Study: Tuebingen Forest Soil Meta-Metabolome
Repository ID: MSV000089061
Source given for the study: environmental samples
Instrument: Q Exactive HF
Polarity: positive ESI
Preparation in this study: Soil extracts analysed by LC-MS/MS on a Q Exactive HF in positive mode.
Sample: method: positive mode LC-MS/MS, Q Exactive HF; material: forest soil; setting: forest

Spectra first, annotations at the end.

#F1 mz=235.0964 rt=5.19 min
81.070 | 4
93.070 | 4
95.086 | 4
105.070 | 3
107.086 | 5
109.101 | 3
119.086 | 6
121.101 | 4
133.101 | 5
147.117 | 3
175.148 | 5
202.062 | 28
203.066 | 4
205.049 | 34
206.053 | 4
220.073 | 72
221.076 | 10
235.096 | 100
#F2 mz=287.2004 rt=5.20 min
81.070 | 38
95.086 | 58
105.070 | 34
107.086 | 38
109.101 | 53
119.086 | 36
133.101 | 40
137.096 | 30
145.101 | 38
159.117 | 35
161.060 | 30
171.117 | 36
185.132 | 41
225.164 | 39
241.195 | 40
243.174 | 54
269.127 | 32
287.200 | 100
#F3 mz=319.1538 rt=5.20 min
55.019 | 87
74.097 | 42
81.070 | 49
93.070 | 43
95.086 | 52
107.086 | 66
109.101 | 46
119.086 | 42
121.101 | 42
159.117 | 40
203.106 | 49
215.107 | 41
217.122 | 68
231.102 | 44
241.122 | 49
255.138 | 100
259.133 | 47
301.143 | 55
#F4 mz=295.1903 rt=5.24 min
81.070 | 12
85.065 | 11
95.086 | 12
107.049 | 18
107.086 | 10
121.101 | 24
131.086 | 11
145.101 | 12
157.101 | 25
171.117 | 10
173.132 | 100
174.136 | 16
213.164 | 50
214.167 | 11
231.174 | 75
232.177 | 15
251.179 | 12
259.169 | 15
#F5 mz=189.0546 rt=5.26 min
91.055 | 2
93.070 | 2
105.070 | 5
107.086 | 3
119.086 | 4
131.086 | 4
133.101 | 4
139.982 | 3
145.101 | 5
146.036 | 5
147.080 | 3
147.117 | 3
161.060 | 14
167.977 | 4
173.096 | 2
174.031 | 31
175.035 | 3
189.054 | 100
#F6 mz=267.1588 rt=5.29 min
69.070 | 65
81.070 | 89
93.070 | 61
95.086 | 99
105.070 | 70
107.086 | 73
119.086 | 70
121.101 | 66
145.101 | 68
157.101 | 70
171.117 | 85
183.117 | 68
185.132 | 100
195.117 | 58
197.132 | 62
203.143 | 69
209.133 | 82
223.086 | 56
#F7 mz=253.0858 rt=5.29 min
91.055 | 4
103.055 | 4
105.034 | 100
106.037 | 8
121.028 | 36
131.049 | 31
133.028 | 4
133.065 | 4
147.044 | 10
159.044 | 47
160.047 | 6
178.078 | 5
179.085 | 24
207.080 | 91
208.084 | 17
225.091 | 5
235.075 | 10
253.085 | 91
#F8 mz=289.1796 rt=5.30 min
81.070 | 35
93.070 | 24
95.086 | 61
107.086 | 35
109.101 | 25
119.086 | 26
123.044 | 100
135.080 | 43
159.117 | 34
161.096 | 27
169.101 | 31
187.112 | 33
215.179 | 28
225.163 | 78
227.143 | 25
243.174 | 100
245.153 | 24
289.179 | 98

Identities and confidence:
F1 (235.0964): C13H15O4+; most likely C13H14O4 as [M+H]+. No structure assigned.
Fragment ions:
81.070 C6H9+
93.070 C7H9+
95.086 C7H11+
105.070 C8H9+
107.086 C8H11+
119.086 C9H11+
202.062 C12H10O3+•
205.049 C11H9O4+ (loss of C2H6)
220.073 C12H12O4+•
235.096 precursor
F2 (287.2004): The ion is C19H27O2+.
Fragment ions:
81.070 C6H9+
95.086 C7H11+
105.070 C8H9+
107.086 C8H11+
109.101 C8H13+
119.086 C9H11+
137.096 C9H13O+
161.060 C10H9O2+
185.132 C14H17+
225.164 C17H21+ (loss of C2H6O2)
241.195 C18H25+ (loss of CH2O2)
243.174 C17H23O+ (loss of C2H4O)
287.200 precursor
F3 (319.1538): C18H23O5+; most likely C18H22O5 as [M+H]+. No structure assigned. Confidence 0.90.
Fragment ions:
55.019 C3H3O+
81.070 C6H9+
93.070 C7H9+
95.086 C7H11+
107.086 C8H11+
109.101 C8H13+
119.086 C9H11+
203.106 C13H15O2+
215.107 C14H15O2+
217.122 C14H17O2+
231.102 C14H15O3+ (loss of C4H8O2)
241.122 C16H17O2+ (loss of C2H6O3)
255.138 C17H19O2+ (loss of CH2O2 + H2O)
259.133 C16H19O3+ (loss of C2H4O2)
F4 (295.1903): C17H27O4+; most likely C17H26O4 as [M+H]+. No structure assigned. Confidence 0.94.
Fragment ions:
81.070 C6H9+
85.065 C5H9O+
95.086 C7H11+
107.049 C7H7O+
107.086 C8H11+
213.164 C16H21+ (loss of CH6O4)
231.174 C16H23O+ (loss of CH2O2 + H2O)
259.169 C17H23O2+ (loss of 2 H2O)
F5 (189.0546): The ion is C11H9O3+. Confidence 0.98.
Fragment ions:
91.055 C7H7+ (loss of C4H2O3)
105.070 C8H9+ (loss of C3O3)
146.036 C9H6O2+•
161.060 C10H9O2+ (loss of CO)
174.031 C10H6O3+•
189.054 precursor
F6 (267.1588): C15H23O4+; most likely C15H22O4 as [M+H]+. No structure assigned. Confidence 0.90.
Fragment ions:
69.070 C5H9+
81.070 C6H9+
93.070 C7H9+
95.086 C7H11+
105.070 C8H9+
107.086 C8H11+
119.086 C9H11+
183.117 C14H15+ (loss of CH8O4)
185.132 C14H17+ (loss of CH6O4)
195.117 C15H15+ (loss of H8O4)
203.143 C14H19O+ (loss of CH2O2 + H2O)
F7 (253.0858): The ion is C16H13O3+.
Fragment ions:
91.055 C7H7+
103.055 C8H7+
105.034 C7H5O+
121.028 C7H5O2+
131.049 C9H7O+
133.028 C8H5O2+
133.065 C9H9O+
147.044 C9H7O2+
159.044 C10H7O2+ (loss of C6H6O)
179.085 C14H11+ (loss of C2H2O3)
207.080 C15H11O+ (loss of CH2O2)
225.091 C15H13O2+ (loss of CO)
235.075 C16H11O2+ (loss of H2O)
253.085 precursor
F8 (289.1796): The ion is C18H25O3+.
Fragment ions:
81.070 C6H9+
93.070 C7H9+
95.086 C7H11+
107.086 C8H11+
109.101 C8H13+
119.086 C9H11+
123.044 C7H7O2+
135.080 C9H11O+
161.096 C11H13O+
169.101 C13H13+
187.112 C13H15O+
215.179 C16H23+ (loss of C2H2O3)
225.163 C17H21+ (loss of CH2O2 + H2O)
227.143 C16H19O+ (loss of C2H6O2)
243.174 C17H23O+ (loss of CH2O2)
245.153 C16H21O2+ (loss of C2H4O)
289.179 precursor
